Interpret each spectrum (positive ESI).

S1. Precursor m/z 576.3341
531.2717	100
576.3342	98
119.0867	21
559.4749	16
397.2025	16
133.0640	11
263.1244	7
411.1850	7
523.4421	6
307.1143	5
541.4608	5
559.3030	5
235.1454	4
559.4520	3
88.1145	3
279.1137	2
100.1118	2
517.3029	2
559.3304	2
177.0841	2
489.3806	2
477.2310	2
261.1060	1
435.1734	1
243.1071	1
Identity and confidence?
Unknown. Observed at 3.5 min.

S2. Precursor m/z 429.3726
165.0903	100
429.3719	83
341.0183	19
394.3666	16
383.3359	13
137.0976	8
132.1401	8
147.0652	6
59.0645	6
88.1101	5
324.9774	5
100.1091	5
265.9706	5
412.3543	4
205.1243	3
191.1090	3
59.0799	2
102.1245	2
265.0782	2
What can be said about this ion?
The ion is C29H49O2+. Observed at 3.5 min.

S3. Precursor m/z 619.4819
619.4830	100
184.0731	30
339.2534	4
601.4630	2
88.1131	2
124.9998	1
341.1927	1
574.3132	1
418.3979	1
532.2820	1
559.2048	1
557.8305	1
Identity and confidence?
Level 3: SM 28:1;O2 | C33H67N2O6P | [M+H]+. Observed at 3.6 min.

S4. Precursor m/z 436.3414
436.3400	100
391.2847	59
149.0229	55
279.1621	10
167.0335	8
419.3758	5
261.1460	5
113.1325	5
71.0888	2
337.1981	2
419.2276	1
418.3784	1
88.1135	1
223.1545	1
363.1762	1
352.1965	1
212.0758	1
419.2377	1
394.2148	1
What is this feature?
C26H46NO4+; most likely C26H42O4 as [M+NH4]+. No structure assigned. Observed at 3.6 min.

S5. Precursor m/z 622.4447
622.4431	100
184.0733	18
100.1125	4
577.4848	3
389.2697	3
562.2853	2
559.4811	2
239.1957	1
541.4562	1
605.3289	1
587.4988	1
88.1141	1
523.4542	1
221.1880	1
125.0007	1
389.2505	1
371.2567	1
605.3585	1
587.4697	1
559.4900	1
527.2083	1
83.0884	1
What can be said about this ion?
Fragments are those of a phosphatidylcholine. Mass fits PC 24:0, C32H64NO8P, as [M+H]+. Sum composition; the individual chains are not resolved. Observed at 3.7 min.

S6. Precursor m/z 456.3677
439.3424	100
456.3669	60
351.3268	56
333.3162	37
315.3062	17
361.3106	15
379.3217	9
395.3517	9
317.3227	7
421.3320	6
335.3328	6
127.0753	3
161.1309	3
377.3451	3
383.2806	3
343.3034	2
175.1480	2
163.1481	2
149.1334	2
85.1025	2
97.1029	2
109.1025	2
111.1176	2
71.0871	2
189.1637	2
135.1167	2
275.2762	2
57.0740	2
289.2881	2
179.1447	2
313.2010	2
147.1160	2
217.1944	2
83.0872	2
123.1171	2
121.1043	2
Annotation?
C26H50NO5+; most likely C26H46O5 as [M+NH4]+. No structure assigned. Likely class: Fatty Acyls. Observed at 3.9 min.
Possible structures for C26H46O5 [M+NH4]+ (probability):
  46% CCCCCCCCCCCCCCCCCC=C1CC(CO)(COC(C)=O)OC1=O
  54% none of these

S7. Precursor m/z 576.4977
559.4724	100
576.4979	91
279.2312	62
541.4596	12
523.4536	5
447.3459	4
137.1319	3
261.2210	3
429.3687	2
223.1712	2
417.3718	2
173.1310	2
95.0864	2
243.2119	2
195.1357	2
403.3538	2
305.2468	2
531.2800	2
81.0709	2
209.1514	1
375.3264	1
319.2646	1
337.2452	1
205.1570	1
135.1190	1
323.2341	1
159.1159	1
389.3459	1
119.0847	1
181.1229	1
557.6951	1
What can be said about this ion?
C36H66NO4+; most likely C36H62O4 as [M+NH4]+. No structure assigned. Observed at 4.0 min.

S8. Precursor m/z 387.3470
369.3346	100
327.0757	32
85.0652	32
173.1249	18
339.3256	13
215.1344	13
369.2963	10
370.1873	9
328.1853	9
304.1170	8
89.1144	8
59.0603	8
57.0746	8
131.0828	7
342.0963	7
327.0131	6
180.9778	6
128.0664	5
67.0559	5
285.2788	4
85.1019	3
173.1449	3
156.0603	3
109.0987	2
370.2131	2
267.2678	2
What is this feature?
C23H47O4+; most likely C23H46O4 as [M+H]+. No structure assigned. Likely class: Fatty Acyls. Observed at 4.0 min.
Possible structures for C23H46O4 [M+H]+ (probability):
  34% [3-hydroxy-2-(hydroxymethyl)-2-methylpropyl] octadecanoate, CCCCCCCCCCCCCCCCCC(=O)OCC(C)(CO)CO
  66% none of these

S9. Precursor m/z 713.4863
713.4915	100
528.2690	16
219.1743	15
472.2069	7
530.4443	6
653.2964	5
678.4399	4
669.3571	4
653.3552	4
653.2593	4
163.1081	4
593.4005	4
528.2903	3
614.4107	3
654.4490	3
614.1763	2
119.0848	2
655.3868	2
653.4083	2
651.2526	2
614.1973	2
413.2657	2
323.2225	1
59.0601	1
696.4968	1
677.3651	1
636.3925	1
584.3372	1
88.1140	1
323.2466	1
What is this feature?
No annotation. Observed at 4.0 min.

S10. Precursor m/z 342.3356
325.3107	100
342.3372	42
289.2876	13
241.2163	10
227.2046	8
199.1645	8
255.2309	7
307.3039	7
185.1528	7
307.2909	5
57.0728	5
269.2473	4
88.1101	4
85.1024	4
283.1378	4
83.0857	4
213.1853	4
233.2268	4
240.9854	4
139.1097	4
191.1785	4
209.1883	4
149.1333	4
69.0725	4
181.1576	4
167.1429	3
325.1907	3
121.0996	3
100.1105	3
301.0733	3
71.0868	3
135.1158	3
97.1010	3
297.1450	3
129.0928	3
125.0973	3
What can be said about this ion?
The ion is C21H44NO2+. Observed at 4.0 min.

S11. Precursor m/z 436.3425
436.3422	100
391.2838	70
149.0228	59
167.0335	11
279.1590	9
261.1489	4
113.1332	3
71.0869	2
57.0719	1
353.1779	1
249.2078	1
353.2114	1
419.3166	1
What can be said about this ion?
Fragments: 391.2838 C24H39O4+, 279.1590 C16H23O4+, 167.0335 C8H7O4+, 149.0228 C8H5O3+. C26H46NO4+; most likely C26H42O4 as [M+NH4]+. No structure assigned. Likely class: Benzene and substituted derivatives. Observed at 4.1 min.

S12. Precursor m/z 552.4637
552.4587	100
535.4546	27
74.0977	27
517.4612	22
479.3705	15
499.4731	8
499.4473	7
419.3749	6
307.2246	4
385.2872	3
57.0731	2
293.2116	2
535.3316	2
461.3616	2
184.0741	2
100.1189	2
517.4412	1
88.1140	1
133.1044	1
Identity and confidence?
Unassigned. Observed at 4.1 min.

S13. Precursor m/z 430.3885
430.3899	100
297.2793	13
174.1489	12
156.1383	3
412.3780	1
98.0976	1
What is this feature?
C25H52NO4+; most likely C25H51NO4 as [M+H]+. No structure assigned. Observed at 4.2 min.
Possible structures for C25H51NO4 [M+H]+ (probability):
  17% CCCCCCCCCCCCCCCC(=O)OC(C)CN(CC(C)O)CC(C)O (in silico)
  83% none of these

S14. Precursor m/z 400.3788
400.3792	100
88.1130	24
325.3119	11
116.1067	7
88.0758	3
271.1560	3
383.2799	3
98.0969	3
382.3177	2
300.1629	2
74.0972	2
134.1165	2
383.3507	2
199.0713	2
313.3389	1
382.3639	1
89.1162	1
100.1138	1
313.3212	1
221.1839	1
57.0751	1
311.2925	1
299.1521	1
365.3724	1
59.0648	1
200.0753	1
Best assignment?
C24H50NO3+; most likely C24H49NO3 as [M+H]+. No structure assigned. Observed at 4.3 min.
Possible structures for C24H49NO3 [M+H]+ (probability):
  10% N,N-bis(3-hydroxypropyl)octadecanamide, CCCCCCCCCCCCCCCCCC(=O)N(CCCO)CCCO
  4% N,N-bis(2-hydroxypropyl)octadecanamide, CCCCCCCCCCCCCCCCCC(=O)N(CC(C)O)CC(C)O
  86% none of these

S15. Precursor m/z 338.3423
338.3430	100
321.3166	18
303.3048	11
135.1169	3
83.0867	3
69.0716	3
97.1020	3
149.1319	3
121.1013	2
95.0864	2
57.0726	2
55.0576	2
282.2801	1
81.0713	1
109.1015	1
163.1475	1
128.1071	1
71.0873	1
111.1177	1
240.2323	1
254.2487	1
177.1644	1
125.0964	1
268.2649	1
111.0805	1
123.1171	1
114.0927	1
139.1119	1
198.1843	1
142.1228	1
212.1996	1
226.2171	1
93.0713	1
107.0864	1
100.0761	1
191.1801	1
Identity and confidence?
The ion is C22H44NO+. Likely class: Fatty Acyls. Observed at 4.4 min.

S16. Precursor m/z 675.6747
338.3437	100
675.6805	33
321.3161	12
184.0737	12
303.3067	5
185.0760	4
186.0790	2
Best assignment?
Main product ions: 338.3437 C22H44NO+, 321.3161 C22H41O+, 303.3067 C22H39+. The ion is C44H87N2O2+. Likely class: Fatty Acyls. Observed at 4.5 min.

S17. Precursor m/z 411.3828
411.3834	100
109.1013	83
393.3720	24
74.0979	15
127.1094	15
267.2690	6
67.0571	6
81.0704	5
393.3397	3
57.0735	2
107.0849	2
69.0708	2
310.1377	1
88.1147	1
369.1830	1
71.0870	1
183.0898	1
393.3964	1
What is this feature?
Main product ions: 393.3720 C26H49O2+, 267.2690 C18H35O+, 109.1013 C8H13+, 81.0704 C6H9+. The ion is C26H51O3+. Observed at 4.5 min.

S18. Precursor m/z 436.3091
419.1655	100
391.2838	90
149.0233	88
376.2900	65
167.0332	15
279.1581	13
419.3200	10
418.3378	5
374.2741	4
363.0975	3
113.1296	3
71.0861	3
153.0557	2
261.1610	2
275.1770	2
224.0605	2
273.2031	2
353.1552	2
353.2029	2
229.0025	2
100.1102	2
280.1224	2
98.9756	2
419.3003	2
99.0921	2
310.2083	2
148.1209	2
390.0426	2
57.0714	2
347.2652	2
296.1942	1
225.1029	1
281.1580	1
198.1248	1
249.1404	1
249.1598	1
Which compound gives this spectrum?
Not annotated. Observed at 4.5 min.

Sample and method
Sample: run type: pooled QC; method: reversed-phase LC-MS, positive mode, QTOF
Study: Metabolomics Workbench ST000763 - GNPS - Untargeted metabolomics and lipidomics of scleroderma PAH discovery cohort
